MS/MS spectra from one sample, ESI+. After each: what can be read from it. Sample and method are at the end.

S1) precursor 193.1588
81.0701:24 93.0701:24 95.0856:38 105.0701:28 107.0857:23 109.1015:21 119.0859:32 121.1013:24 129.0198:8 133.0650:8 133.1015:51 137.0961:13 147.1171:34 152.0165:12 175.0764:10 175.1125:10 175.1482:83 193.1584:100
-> The ion is C13H21O+. Possibly formed in the source. Estimated probability 1.00. RT = 8.2 min.
Peak assignments: 193.1584: precursor; 175.1482: C13H19+; 147.1171: C11H15+; 137.0961: C9H13O+; 133.1015: C10H13+; 121.1013: C9H13+; 119.0859: C9H11+; 109.1015: C8H13+; 107.0857: C8H11+; 105.0701: C8H9+; 95.0856: C7H11+; 93.0701: C7H9+; 81.0701: C6H9+

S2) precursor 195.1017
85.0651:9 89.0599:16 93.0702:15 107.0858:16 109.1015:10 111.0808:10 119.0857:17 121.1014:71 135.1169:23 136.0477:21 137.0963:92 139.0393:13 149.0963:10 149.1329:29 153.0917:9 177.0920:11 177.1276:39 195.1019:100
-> C11H15O3+; most likely C11H14O3 as [M+H]+. No structure assigned. Estimated probability 0.94. RT = 6.8 min.
Peak assignments: 195.1019: precursor; 177.0920: C11H13O2+; 153.0917: C9H13O2+; 149.0963: C10H13O+; 139.0393: C7H7O3+; 137.0963: C9H13O+; 121.1014: C9H13+; 119.0857: C9H11+; 111.0808: C7H11O+; 109.1015: C8H13+; 107.0858: C8H11+; 93.0702: C7H9+; 85.0651: C5H9O+

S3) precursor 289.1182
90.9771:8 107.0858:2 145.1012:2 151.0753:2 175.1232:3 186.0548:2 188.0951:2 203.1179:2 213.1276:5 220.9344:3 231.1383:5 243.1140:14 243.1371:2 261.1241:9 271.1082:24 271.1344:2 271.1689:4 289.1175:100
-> C15H17N2O4+; most likely C15H16N2O4 as [M+H]+. No structure assigned. Estimated probability 0.92. RT = 7.7 min.
Candidates for C15H16N2O4 [M+H]+, with the chance of each: Apaziquone, Cn1c(C=CCO)c(CO)c2c1C(=O)C=C(N1CC1)C2=O: 0.38; Cc1cc2c(n1C)CCCc1c-2[nH]c(=O)c(C(=O)O)c1O: 0.03; not listed: 0.59
Peak assignments: 289.1175: precursor; 271.1082: C15H15N2O3+; 261.1241: C14H17N2O3+; 243.1140: C14H15N2O2+; 203.1179: C12H15N2O+; 186.0548: C11H8NO2+; 175.1232: C11H15N2+; 151.0753: C9H11O2+; 145.1012: C11H13+; 107.0858: C8H11+

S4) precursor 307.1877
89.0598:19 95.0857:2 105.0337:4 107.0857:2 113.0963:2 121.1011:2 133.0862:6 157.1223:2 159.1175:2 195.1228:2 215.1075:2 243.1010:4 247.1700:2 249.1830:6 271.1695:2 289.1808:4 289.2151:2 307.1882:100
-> The ion is C16H28NaO4+. Another ion of the same compound would help confirm this. Estimated probability 0.95. RT = 9.6 min.
Peak assignments: 307.1882: precursor; 249.1830: C14H26NaO2+; 247.1700: C16H23O2+; 159.1175: C12H15+; 157.1223: C9H17O2+; 121.1011: C9H13+; 113.0963: C7H13O+; 107.0857: C8H11+; 105.0337: C7H5O+; 95.0857: C7H11+

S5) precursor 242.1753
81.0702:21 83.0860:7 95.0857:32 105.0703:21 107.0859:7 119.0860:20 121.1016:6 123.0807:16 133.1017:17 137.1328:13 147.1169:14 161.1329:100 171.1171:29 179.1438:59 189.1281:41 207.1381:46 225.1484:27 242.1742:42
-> The ion is C13H24NO3+. Estimated probability 0.99. RT = 6.5 min.
Peak assignments: 242.1742: precursor; 225.1484: C13H21O3+; 207.1381: C13H19O2+; 189.1281: C13H17O+; 179.1438: C12H19O+; 171.1171: C13H15+; 161.1329: C12H17+; 147.1169: C11H15+; 137.1328: C10H17+; 133.1017: C10H13+; 123.0807: C8H11O+; 121.1016: C9H13+; 119.0860: C9H11+; 107.0859: C8H11+; 105.0703: C8H9+; 95.0857: C7H11+; 83.0860: C6H11+; 81.0702: C6H9+

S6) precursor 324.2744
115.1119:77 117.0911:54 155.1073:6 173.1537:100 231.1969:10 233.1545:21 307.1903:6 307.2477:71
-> C16H38NO5+; most likely C16H34O5 as [M+NH4]+. No structure assigned. Likely class: Organooxygen compounds. Estimated probability 0.98. RT = 9.0 min.
Candidates for C16H34O5 [M+NH4]+, with the chance of each: CCCCOCC(C)OCC(C)OCC(C)OCC(C)O: 0.45; 3-[3-[3-(3-butoxypropoxy)propoxy]propoxy]propan-1-ol, CCCCOCCCOCCCOCCCOCCCO: 0.16; 2-[2-[2-(2-butoxypropoxy)propoxy]propoxy]propan-1-ol, CCCCOC(C)COC(C)COC(C)COC(C)CO: 0.04; not listed: 0.35
Peak assignments: 307.2477: C16H35O5+; 231.1969: C13H27O3+; 173.1537: C10H21O2+; 155.1073: C9H15O2+; 117.0911: C6H13O2+; 115.1119: C7H15O+

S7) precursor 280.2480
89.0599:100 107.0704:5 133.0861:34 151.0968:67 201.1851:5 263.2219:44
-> C14H34NO4+; most likely C14H30O4 as [M+NH4]+. No structure assigned. Likely class: Organooxygen compounds. Estimated probability 0.98. RT = 9.5 min.
Candidates for C14H30O4 [M+NH4]+, with the chance of each: 2-[2-(2-octoxyethoxy)ethoxy]ethanol, CCCCCCCCOCCOCCOCCO: 0.43; not listed: 0.57
Peak assignments: 263.2219: C14H31O4+; 201.1851: C12H25O2+; 151.0968: C6H15O4+; 107.0704: C4H11O3+

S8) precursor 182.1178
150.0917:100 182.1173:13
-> C10H16NO2+; most likely C10H15NO2 as [M+H]+. No structure assigned. Likely class: Pyridines and derivatives. Estimated probability 0.94. RT = 7.0 min.
Peak assignments: 182.1173: precursor; 150.0917: C9H12NO+

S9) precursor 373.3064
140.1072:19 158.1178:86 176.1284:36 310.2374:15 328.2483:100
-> Ion formula probably C20H41N2O4+. Estimated probability 0.71. RT = 8.9 min.
Peak assignments: 328.2483: C18H34NO4+; 310.2374: C18H32NO3+; 176.1284: C8H18NO3+; 158.1178: C8H16NO2+; 140.1072: C8H14NO+

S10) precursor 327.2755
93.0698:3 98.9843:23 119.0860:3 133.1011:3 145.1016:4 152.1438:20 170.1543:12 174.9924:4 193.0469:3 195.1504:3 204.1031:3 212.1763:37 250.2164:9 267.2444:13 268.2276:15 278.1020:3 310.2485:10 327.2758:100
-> C17H35N4O2+; most likely C17H34N4O2 as [M+H]+. No structure assigned. Estimated probability 0.91. RT = 7.1 min.
Peak assignments: 327.2758: precursor; 310.2485: C17H32N3O2+; 268.2276: C16H30NO2+; 267.2444: C16H31N2O+; 250.2164: C16H28NO+; 212.1763: C11H22N3O+; 195.1504: C11H19N2O+; 170.1543: C10H20NO+; 152.1438: C10H18N+; 145.1016: C11H13+; 133.1011: C10H13+; 119.0860: C9H11+; 93.0698: C7H9+

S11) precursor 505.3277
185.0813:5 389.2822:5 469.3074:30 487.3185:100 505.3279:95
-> The ion is C28H45N2O6+. Estimated probability 0.97. RT = 7.3 min.
Peak assignments: 505.3279: precursor; 487.3185: C28H43N2O5+; 469.3074: C28H41N2O4+; 185.0813: C9H13O4+

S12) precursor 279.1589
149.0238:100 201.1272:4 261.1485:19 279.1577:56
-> Unassigned. RT = 7.5 min

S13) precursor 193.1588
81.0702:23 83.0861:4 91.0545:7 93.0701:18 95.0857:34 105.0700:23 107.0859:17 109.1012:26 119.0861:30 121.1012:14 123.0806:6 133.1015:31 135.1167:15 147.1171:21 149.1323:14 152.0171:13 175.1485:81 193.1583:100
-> The ion is C13H21O+. Estimated probability 1.00. RT = 9.4 min.
Peak assignments: 193.1583: precursor; 175.1485: C13H19+; 149.1323: C11H17+; 147.1171: C11H15+; 135.1167: C10H15+; 133.1015: C10H13+; 123.0806: C8H11O+; 121.1012: C9H13+; 119.0861: C9H11+; 109.1012: C8H13+; 107.0859: C8H11+; 105.0700: C8H9+; 95.0857: C7H11+; 93.0701: C7H9+; 91.0545: C7H7+; 83.0861: C6H11+; 81.0702: C6H9+

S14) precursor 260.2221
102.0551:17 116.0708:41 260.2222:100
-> C14H30NO3+; most likely C14H29NO3 as [M+H]+. No structure assigned. Estimated probability 0.89. RT = 7.6 min.
Peak assignments: 260.2222: precursor; 116.0708: C5H10NO2+; 102.0551: C4H8NO2+

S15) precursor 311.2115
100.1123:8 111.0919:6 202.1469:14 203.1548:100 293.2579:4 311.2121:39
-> The ion is C20H27N2O+. Estimated probability 0.94. RT = 7.1 min.
Peak assignments: 311.2121: precursor; 203.1548: C13H19N2+; 202.1469: C13H18N2+•; 111.0919: C6H11N2+; 100.1123: C6H14N+

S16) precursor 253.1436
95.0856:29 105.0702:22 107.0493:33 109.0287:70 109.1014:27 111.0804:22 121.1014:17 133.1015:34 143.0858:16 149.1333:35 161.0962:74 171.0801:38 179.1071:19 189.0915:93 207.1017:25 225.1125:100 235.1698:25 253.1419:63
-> No annotation. RT = 8.4 min

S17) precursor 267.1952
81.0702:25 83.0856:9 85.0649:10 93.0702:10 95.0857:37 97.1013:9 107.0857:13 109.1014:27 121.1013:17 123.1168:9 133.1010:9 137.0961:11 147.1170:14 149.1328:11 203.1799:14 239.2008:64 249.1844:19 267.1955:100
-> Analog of b-Caryophyllene oxide (C=C1CCC2OC2(C)CCC2C1CC2(C)C); mass difference +46.0055, +CH2O2. So [M+H]+ of C16H26O3. The link is tentative. RT = 9.3 min.
Peak assignments: 267.1955: precursor; 249.1844: C16H25O2+; 203.1799: C15H23+; 149.1328: C11H17+; 147.1170: C11H15+; 137.0961: C9H13O+; 133.1010: C10H13+; 123.1168: C9H15+; 121.1013: C9H13+; 109.1014: C8H13+; 107.0857: C8H11+; 97.1013: C7H13+; 95.0857: C7H11+; 93.0702: C7H9+; 85.0649: C5H9O+; 83.0856: C6H11+; 81.0702: C6H9+

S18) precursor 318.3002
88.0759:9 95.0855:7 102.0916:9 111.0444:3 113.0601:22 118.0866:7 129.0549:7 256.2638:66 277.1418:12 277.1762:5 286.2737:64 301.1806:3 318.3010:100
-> The ion is C18H40NO3+. Estimated probability 0.99. RT = 9.4 min.
Peak assignments: 318.3010: precursor; 286.2737: C17H36NO2+; 256.2638: C16H34NO+; 118.0866: C5H12NO2+; 113.0601: C6H9O2+; 102.0916: C5H12NO+; 95.0855: C7H11+; 88.0759: C4H10NO+

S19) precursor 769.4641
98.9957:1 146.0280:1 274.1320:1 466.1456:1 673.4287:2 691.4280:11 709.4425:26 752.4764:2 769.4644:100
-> No confident match or formula. RT = 8.9 min

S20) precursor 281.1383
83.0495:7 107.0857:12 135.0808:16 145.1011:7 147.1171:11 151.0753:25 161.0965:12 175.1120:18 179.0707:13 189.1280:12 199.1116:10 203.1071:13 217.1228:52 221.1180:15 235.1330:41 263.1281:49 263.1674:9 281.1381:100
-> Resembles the [M+H]+ spectrum of Terrecyclic Acid (C=C1C(=O)CC2C3CCC(C(=O)O)C12CC3(C)C, m/z 249.1485); the precursor differs by +O2. Likely C15H20O5, observed as [M+H]+. The scaffold is a hypothesis. RT = 6.4 min.
Peak assignments: 281.1381: precursor; 263.1281: C15H19O4+; 235.1330: C14H19O3+; 221.1180: C13H17O3+; 217.1228: C14H17O2+; 203.1071: C13H15O2+; 189.1280: C13H17O+; 179.0707: C10H11O3+; 175.1120: C12H15O+; 161.0965: C11H13O+; 151.0753: C9H11O2+; 147.1171: C11H15+; 145.1011: C11H13+; 107.0857: C8H11+

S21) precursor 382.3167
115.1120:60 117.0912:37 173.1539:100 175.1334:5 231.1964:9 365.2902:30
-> C19H44NO6+; most likely C19H40O6 as [M+NH4]+. No structure assigned. Likely class: Organooxygen compounds. Estimated probability 0.99. RT = 9.6 min.
Candidates for C19H40O6 [M+NH4]+, with the chance of each: 5,8,11,14-tetramethyl-4,7,10,13,16-pentaoxaicosan-2-ol, CCCCOCC(C)OCC(C)OCC(C)OCC(C)OCC(C)O: 0.47; CCCCOC(C)COC(C)COC(C)COC(C)COC(C)CO: 0.11; CC(C)COC(C)COC(C)COC(C)COC(C)COC(C)CO: 0.09; not listed: 0.33
Peak assignments: 365.2902: C19H41O6+; 175.1334: C9H19O3+; 173.1539: C10H21O2+; 117.0912: C6H13O2+; 115.1120: C7H15O+

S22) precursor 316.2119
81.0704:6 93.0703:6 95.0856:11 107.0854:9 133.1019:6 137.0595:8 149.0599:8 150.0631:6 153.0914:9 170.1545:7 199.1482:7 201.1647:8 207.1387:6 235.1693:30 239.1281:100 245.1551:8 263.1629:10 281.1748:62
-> C16H30NO5+; most likely C16H26O5 as [M+NH4]+. No structure assigned. Estimated probability 0.95. RT = 7.4 min.
Peak assignments: 281.1748: C16H25O4+; 239.1281: C13H19O4+; 235.1693: C15H23O2+; 207.1387: C13H19O2+; 201.1647: C15H21+; 199.1482: C15H19+; 170.1545: C10H20NO+; 153.0914: C9H13O2+; 149.0599: C9H9O2+; 137.0595: C8H9O2+; 133.1019: C10H13+; 107.0854: C8H11+; 95.0856: C7H11+; 93.0703: C7H9+; 81.0704: C6H9+

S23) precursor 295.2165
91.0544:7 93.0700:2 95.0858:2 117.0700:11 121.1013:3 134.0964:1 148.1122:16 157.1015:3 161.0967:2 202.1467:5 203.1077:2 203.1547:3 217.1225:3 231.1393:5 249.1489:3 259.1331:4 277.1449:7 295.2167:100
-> The ion is C20H27N2+. Estimated probability 0.99. RT = 6.7 min.
Peak assignments: 295.2167: precursor; 203.1547: C13H19N2+; 202.1467: C13H18N2+•; 157.1015: C12H13+; 148.1122: C10H14N+; 134.0964: C9H12N+; 121.1013: C9H13+; 117.0700: C9H9+; 95.0858: C7H11+; 93.0700: C7H9+; 91.0544: C7H7+

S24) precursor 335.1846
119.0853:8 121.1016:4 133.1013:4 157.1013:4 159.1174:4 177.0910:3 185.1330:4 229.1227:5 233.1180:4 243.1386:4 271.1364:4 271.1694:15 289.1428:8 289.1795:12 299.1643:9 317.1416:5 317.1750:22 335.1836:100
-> Unassigned. RT = 7.3 min

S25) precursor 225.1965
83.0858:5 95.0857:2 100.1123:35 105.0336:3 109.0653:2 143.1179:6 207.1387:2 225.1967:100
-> [M+H]+ of C13H24N2O: Dicyclohexylurea, O=C(NC1CCCCC1)NC1CCCCC1. Likely class: Organic carbonic acids and derivatives. Estimated probability 0.93. RT = 8.5 min.
Candidates for C13H24N2O [M+H]+, with the chance of each: Dicyclohexylurea, O=C(NC1CCCCC1)NC1CCCCC1: 0.93; not listed: 0.07
Peak assignments: 225.1967: precursor; 143.1179: C7H15N2O+ (*NC(=O)NC1CCCCC1); 109.0653: C7H9O+; 105.0336: C7H5O+; 100.1123: C6H14N+ (*NC1CCCCC1); 95.0857: C7H11+; 83.0858: C6H11+ (*C1CCCCC1)

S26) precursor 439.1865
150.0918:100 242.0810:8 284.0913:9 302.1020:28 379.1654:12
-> The ion is C24H27N2O6+. Estimated probability 0.95. RT = 7.8 min.
Peak assignments: 379.1654: C22H23N2O4+; 302.1020: C16H16NO5+; 284.0913: C16H14NO4+; 242.0810: C14H12NO3+; 150.0918: C9H12NO+

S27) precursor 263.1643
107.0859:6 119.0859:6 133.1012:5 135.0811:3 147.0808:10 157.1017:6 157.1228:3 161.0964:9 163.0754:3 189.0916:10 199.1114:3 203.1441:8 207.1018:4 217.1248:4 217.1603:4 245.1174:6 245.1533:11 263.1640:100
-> The ion is C16H23O3+. Estimated probability 1.00. RT = 7.7 min.
Peak assignments: 263.1640: precursor; 245.1533: C16H21O2+; 207.1018: C12H15O3+; 203.1441: C14H19O+; 199.1114: C14H15O+; 189.0916: C12H13O2+; 163.0754: C10H11O2+; 161.0964: C11H13O+; 157.1228: C9H17O2+; 157.1017: C12H13+; 147.0808: C10H11O+; 135.0811: C9H11O+; 133.1012: C10H13+; 119.0859: C9H11+; 107.0859: C8H11+

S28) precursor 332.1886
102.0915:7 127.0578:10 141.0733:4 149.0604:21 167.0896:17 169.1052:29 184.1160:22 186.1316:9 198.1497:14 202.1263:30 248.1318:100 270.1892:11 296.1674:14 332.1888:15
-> C16H30NO4S+; most likely C16H29NO4S as [M+H]+. No structure assigned. Estimated probability 0.90. RT = 6.9 min.
Peak assignments: 332.1888: precursor; 296.1674: C16H26NO2S+; 270.1892: C15H28NOS+; 248.1318: C11H22NO3S+; 202.1263: C10H20NOS+; 198.1497: C11H20NO2+; 186.1316: C10H20NS+; 184.1160: C10H18NS+; 169.1052: C10H17S+; 167.0896: C10H15S+; 149.0604: C9H9O2+; 141.0733: C8H13S+; 127.0578: C7H11S+; 102.0915: C5H12NO+

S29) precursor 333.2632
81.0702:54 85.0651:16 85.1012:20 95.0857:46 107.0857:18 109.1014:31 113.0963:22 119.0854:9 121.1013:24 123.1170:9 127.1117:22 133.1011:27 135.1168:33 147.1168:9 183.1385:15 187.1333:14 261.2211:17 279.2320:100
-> The ion is C18H37O5+. Likely class: Fatty Acyls. Estimated probability 1.00. RT = 8.9 min.
Peak assignments: 279.2320: C18H31O2+; 261.2211: C18H29O+; 187.1333: C10H19O3+; 183.1385: C11H19O2+; 147.1168: C11H15+; 135.1168: C10H15+; 133.1011: C10H13+; 127.1117: C8H15O+; 123.1170: C9H15+; 121.1013: C9H13+; 119.0854: C9H11+; 113.0963: C7H13O+; 109.1014: C8H13+; 107.0857: C8H11+; 95.0857: C7H11+; 85.1012: C6H13+; 85.0651: C5H9O+; 81.0702: C6H9+

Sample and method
Source given for the study: environmental samples
Instrument: Q-Exactive
Preparation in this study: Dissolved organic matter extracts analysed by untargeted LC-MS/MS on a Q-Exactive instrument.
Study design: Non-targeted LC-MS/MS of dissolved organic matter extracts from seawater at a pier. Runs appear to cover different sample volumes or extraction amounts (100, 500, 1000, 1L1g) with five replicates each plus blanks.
Method: Q-Exactive LC-MS/MS
Material: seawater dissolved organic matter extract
Data set: DOM Scripps Pier - 02162016
